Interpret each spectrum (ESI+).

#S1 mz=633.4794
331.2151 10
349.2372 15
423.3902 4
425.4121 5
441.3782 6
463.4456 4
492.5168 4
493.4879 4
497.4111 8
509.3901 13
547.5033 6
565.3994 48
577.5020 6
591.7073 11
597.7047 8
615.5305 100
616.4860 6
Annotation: Unknown. Retention 15.6 min.

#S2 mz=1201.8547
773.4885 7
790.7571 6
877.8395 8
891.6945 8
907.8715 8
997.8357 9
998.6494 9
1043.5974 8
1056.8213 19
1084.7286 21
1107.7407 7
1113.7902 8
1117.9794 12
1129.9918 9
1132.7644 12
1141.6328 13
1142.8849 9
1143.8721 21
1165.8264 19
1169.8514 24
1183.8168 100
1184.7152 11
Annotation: No annotation. Retention 15.8 min.

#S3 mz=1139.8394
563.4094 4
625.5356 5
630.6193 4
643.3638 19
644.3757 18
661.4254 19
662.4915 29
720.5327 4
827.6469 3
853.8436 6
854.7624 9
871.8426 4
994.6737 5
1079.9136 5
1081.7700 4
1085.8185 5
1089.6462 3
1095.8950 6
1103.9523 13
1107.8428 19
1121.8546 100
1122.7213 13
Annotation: No annotation. Retention 15.8 min.

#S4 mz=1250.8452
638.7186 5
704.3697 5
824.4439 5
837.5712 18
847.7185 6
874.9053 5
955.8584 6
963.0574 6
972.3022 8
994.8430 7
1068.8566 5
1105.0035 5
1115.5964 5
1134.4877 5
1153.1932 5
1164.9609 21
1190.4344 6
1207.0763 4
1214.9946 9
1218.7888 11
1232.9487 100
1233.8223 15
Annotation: Not annotated. Retention 15.9 min.

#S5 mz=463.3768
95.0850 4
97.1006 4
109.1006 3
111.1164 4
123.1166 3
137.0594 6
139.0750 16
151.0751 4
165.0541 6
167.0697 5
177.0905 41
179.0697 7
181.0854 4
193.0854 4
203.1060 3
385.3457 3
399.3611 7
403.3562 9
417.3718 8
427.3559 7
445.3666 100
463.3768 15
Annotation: Ion C29H51O4+, likely [M+H]+ of C29H50O4; structure open. (p = 0.86). Retention 16.1 min.
Annotated peaks: 95.0850 C7H11+; 137.0594 C8H9O2+; 139.0750 C8H11O2+; 165.0541 C9H9O3+; 167.0697 C9H11O3+; 177.0905 C11H13O2+; 179.0697 C10H11O3+; 193.0854 C11H13O3+; 399.3611 C28H47O+; 403.3562 C27H47O2+; 417.3718 C28H49O2+; 427.3559 C29H47O2+; 445.3666 C29H49O3+; 463.3768 C29H51O4+ (precursor)
Structure candidates for C29H50O4 [M+H]+, most likely first: CC1=C(C)C(=O)C2(CCC(C)(O)CCCC(C)CCCC(C)CCCC(C)C)OC2(C)C1=O (12%); Alpha-Tocospiro A, CC(=O)C1(O)C(C)=C(C)C(=O)C12CCC(C)(CCCC(C)CCCC(C)CCCC(C)C)O2 (11%); CC1=C(CCC(C)(O)CCCC(C)CCCC(C)CCCC(C)C)C(=O)C2(C)OC2(C)C1=O (11%); CC(=O)C12OC(C)(CCCC(C)CCCC(C)CCCC(C)C)CCC1(O)C(=O)C(C)=C2C (5%); CC1=C2CCC(C)(CCCC(C)CCCC(C)CCCC(C)C)OC23OC3(C)C(C)(O)C1=O (3%); something else (58%)

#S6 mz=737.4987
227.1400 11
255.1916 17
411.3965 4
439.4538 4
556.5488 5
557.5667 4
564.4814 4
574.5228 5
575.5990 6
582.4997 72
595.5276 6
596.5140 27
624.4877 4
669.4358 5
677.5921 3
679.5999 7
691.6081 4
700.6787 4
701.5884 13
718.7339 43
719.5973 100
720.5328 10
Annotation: No confident match or formula. Retention 16.3 min.

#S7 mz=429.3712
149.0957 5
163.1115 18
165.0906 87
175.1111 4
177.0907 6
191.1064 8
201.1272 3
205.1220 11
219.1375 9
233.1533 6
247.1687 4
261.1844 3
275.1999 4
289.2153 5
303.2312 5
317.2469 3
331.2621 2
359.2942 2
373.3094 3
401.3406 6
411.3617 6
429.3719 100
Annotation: Ion formula C29H49O2+; adduct and structure open. (p = 0.95). Retention 16.4 min.
Annotated peaks: 149.0957 C10H13O+; 163.1115 C11H15O+; 165.0906 C10H13O2+; 175.1111 C12H15O+; 177.0907 C11H13O2+; 191.1064 C12H15O2+; 205.1220 C13H17O2+; 219.1375 C14H19O2+; 233.1533 C15H21O2+; 247.1687 C16H23O2+; 275.1999 C18H27O2+; 289.2153 C19H29O2+; 303.2312 C20H31O2+; 401.3406 C27H45O2+; 411.3617 C29H47O+; 429.3719 C29H49O2+ (precursor)

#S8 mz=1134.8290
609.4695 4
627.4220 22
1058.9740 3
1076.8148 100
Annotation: Not annotated. Retention 16.4 min.

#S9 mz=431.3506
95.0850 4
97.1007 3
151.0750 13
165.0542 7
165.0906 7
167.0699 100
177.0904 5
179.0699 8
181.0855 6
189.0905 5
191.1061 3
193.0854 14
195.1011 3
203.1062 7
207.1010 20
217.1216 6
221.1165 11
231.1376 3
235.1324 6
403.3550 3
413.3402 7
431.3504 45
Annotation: Ion formula C28H47O3+; adduct and structure open. (p = 0.99). Retention 16.4 min.
Annotated peaks: 151.0750 C9H11O2+; 165.0542 C9H9O3+; 165.0906 C10H13O2+; 167.0699 C9H11O3+; 177.0904 C11H13O2+; 179.0699 C10H11O3+; 181.0855 C10H13O3+; 189.0905 C12H13O2+; 193.0854 C11H13O3+; 203.1062 C13H15O2+; 207.1010 C12H15O3+; 217.1216 C14H17O2+; 221.1165 C13H17O3+; 235.1324 C14H19O3+; 413.3402 C28H45O2+; 431.3504 C28H47O3+ (precursor)

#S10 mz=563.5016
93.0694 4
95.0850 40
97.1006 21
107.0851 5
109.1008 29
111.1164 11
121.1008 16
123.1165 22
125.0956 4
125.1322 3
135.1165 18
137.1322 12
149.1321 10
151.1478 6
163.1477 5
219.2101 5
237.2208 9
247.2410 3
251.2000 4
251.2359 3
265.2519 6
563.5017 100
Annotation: Ion formula C36H67O4+; adduct and structure open. (p = 0.99). Retention 16.5 min.
Annotated peaks: 93.0694 C7H9+; 95.0850 C7H11+; 97.1006 C7H13+; 107.0851 C8H11+; 109.1008 C8H13+; 111.1164 C8H15+; 121.1008 C9H13+; 123.1165 C9H15+; 125.0956 C8H13O+; 125.1322 C9H17+; 135.1165 C10H15+; 137.1322 C10H17+; 149.1321 C11H17+; 151.1478 C11H19+; 163.1477 C12H19+; 219.2101 C16H27+; 237.2208 C16H29O+; 247.2410 C18H31+; 251.2000 C16H27O2+; 251.2359 C17H31O+; 265.2519 C18H33O+; 563.5017 C36H67O4+ (precursor)

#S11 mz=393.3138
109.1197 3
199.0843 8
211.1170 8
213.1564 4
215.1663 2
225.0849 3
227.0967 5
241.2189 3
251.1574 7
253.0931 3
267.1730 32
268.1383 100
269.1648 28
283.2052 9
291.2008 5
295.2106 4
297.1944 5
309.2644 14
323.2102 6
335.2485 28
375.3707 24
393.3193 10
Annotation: No confident match or formula. Retention 16.5 min.

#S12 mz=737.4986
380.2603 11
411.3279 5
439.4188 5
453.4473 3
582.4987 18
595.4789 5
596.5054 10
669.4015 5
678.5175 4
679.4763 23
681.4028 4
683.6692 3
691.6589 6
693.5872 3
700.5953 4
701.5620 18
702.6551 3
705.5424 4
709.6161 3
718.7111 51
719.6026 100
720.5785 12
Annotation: Unknown. Retention 16.5 min.

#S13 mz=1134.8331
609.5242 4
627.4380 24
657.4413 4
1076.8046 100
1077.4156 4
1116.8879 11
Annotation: Not annotated. Retention 16.6 min.

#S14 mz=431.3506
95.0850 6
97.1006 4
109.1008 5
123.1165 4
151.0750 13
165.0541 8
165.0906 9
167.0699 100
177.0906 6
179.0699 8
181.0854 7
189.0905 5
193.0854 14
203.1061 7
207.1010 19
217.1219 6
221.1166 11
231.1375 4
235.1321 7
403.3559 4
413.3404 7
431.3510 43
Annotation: Ion formula C28H47O3+; adduct and structure open. (p = 0.99). Retention 16.6 min.
Annotated peaks: 95.0850 C7H11+; 109.1008 C8H13+; 151.0750 C9H11O2+; 165.0541 C9H9O3+; 165.0906 C10H13O2+; 167.0699 C9H11O3+; 177.0906 C11H13O2+; 179.0699 C10H11O3+; 181.0854 C10H13O3+; 189.0905 C12H13O2+; 193.0854 C11H13O3+; 203.1061 C13H15O2+; 207.1010 C12H15O3+; 217.1219 C14H17O2+; 221.1166 C13H17O3+; 235.1321 C14H19O3+; 413.3404 C28H45O2+; 431.3510 C28H47O3+ (precursor)

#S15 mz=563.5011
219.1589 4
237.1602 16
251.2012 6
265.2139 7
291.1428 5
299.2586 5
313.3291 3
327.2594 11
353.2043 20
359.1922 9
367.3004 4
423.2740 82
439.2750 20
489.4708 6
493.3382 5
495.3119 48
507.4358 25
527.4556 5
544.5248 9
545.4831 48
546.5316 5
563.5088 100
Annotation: Unassigned. Retention 16.8 min.

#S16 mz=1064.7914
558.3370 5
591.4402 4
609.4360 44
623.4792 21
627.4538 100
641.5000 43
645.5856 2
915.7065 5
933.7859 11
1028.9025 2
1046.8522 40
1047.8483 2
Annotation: Unknown. Retention 16.8 min.

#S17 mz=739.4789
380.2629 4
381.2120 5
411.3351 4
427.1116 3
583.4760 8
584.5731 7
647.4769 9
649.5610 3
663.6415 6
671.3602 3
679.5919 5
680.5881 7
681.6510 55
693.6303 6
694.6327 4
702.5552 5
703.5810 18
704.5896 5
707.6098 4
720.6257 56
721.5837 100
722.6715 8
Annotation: No annotation. Retention 16.9 min.

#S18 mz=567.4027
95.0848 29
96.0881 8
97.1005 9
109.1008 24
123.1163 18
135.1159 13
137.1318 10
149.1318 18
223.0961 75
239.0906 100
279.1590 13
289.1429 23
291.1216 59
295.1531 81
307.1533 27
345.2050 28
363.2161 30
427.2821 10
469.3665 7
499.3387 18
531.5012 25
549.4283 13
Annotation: Ion C36H55O5+, likely [M+H]+ of C36H54O5; structure open. Class: Prenol lipids. (p = 0.92). Retention 17.1 min.
Annotated peaks: 95.0848 C7H11+; 97.1005 C7H13+; 109.1008 C8H13+; 123.1163 C9H15+; 135.1159 C10H15+; 137.1318 C10H17+; 149.1318 C11H17+; 223.0961 C12H15O4+; 239.0906 C12H15O5+; 279.1590 C16H23O4+; 289.1429 C17H21O4+; 291.1216 C16H19O5+; 295.1531 C16H23O5+; 307.1533 C17H23O5+; 345.2050 C21H29O4+; 363.2161 C21H31O5+; 427.2821 C27H39O4+; 469.3665 C31H49O3+; 499.3387 C31H47O5+

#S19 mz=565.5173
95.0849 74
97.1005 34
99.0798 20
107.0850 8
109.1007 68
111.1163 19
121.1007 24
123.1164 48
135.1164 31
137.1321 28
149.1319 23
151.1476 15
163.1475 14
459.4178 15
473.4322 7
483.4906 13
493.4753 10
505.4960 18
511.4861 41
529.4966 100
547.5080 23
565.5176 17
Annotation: Ion formula C36H69O4+; adduct and structure open. Class: Fatty Acyls. (p = 1.00). Retention 17.1 min.
Annotated peaks: 95.0849 C7H11+; 97.1005 C7H13+; 99.0798 C6H11O+; 107.0850 C8H11+; 109.1007 C8H13+; 111.1163 C8H15+; 121.1007 C9H13+; 123.1164 C9H15+; 135.1164 C10H15+; 137.1321 C10H17+; 149.1319 C11H17+; 151.1476 C11H19+; 163.1475 C12H19+; 483.4906 C35H63+; 493.4753 C36H61+; 505.4960 C34H65O2+; 511.4861 C36H63O+; 529.4966 C36H65O2+; 547.5080 C36H67O3+; 565.5176 C36H69O4+ (precursor)

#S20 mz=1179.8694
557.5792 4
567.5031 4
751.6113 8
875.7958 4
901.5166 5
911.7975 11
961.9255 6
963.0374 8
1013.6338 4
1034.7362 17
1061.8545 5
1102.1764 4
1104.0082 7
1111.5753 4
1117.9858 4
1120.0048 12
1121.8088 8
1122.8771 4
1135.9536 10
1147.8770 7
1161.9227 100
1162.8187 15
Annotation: Unknown. Retention 17.3 min.

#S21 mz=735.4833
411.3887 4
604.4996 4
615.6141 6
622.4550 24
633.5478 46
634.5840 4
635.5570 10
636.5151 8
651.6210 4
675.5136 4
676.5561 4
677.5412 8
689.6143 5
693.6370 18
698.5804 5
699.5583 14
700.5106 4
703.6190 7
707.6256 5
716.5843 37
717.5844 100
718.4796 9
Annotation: Not annotated. Retention 17.4 min.

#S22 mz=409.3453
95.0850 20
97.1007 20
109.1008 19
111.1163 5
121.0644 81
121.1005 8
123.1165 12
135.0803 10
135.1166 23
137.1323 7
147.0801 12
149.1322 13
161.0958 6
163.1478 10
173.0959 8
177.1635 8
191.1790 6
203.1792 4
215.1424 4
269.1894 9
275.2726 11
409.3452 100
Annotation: Ion formula C29H45O+; adduct and structure open. (p = 0.98). Retention 17.4 min.
Annotated peaks: 95.0850 C7H11+; 97.1007 C7H13+; 109.1008 C8H13+; 111.1163 C8H15+; 121.0644 C8H9O+; 121.1005 C9H13+; 123.1165 C9H15+; 135.0803 C9H11O+; 135.1166 C10H15+; 137.1323 C10H17+; 147.0801 C10H11O+; 149.1322 C11H17+; 161.0958 C11H13O+; 163.1478 C12H19+; 173.0959 C12H13O+; 177.1635 C13H21+; 191.1790 C14H23+; 203.1792 C15H23+; 215.1424 C15H19O+; 269.1894 C19H25O+; 275.2726 C20H35+; 409.3452 C29H45O+ (precursor)

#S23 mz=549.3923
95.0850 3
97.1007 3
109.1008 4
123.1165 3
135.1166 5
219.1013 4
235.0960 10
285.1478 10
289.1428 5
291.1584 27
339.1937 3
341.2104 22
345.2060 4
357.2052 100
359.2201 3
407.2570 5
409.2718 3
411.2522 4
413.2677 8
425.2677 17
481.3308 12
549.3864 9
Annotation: Tentative composition C36H53O4+. Class: Prenol lipids. (p = 0.79). Retention 17.4 min.
Annotated peaks: 135.1166 C10H15+; 235.0960 C13H15O4+; 285.1478 C18H21O3+; 289.1428 C17H21O4+; 291.1584 C17H23O4+; 341.2104 C22H29O3+; 345.2060 C21H29O4+; 357.2052 C22H29O4+; 407.2570 C27H35O3+; 411.2522 C26H35O4+; 413.2677 C26H37O4+; 425.2677 C27H37O4+; 481.3308 C31H45O4+; 549.3864 C36H53O4+ (precursor)

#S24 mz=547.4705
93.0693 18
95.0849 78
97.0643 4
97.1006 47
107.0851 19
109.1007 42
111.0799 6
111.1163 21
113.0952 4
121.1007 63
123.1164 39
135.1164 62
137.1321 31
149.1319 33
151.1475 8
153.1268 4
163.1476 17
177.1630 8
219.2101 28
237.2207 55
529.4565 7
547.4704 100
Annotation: Ion formula C35H63O4+; adduct and structure open. (p = 0.97). Retention 17.5 min.
Annotated peaks: 93.0693 C7H9+; 95.0849 C7H11+; 97.0643 C6H9O+; 97.1006 C7H13+; 107.0851 C8H11+; 109.1007 C8H13+; 111.0799 C7H11O+; 111.1163 C8H15+; 113.0952 C7H13O+; 121.1007 C9H13+; 123.1164 C9H15+; 135.1164 C10H15+; 137.1321 C10H17+; 149.1319 C11H17+; 151.1475 C11H19+; 153.1268 C10H17O+; 163.1476 C12H19+; 177.1630 C13H21+; 219.2101 C16H27+; 237.2207 C16H29O+; 547.4704 C35H63O4+ (precursor)

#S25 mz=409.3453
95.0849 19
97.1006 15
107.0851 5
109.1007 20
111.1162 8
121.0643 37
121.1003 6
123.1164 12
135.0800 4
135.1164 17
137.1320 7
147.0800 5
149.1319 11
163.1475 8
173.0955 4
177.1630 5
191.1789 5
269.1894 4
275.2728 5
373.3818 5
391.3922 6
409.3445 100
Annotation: Ion formula C29H45O+; adduct and structure open. (p = 0.98). Retention 17.5 min.
Annotated peaks: 95.0849 C7H11+; 97.1006 C7H13+; 107.0851 C8H11+; 109.1007 C8H13+; 111.1162 C8H15+; 121.0643 C8H9O+; 121.1003 C9H13+; 123.1164 C9H15+; 135.0800 C9H11O+; 135.1164 C10H15+; 137.1320 C10H17+; 147.0800 C10H11O+; 149.1319 C11H17+; 163.1475 C12H19+; 173.0955 C12H13O+; 177.1630 C13H21+; 191.1789 C14H23+; 269.1894 C19H25O+; 275.2728 C20H35+; 409.3445 C29H45O+ (precursor)

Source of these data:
Source given for the study: soil microbial community
Acquired on: LTQ Orbitrap Velos Pro
Material: arid grassland soil
Treatment: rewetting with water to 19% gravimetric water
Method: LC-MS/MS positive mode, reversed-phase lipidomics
Time: 30 min after wet-up
Dataset: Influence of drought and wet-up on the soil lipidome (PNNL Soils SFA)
Tags: soil lipidomics, drought, wet-up
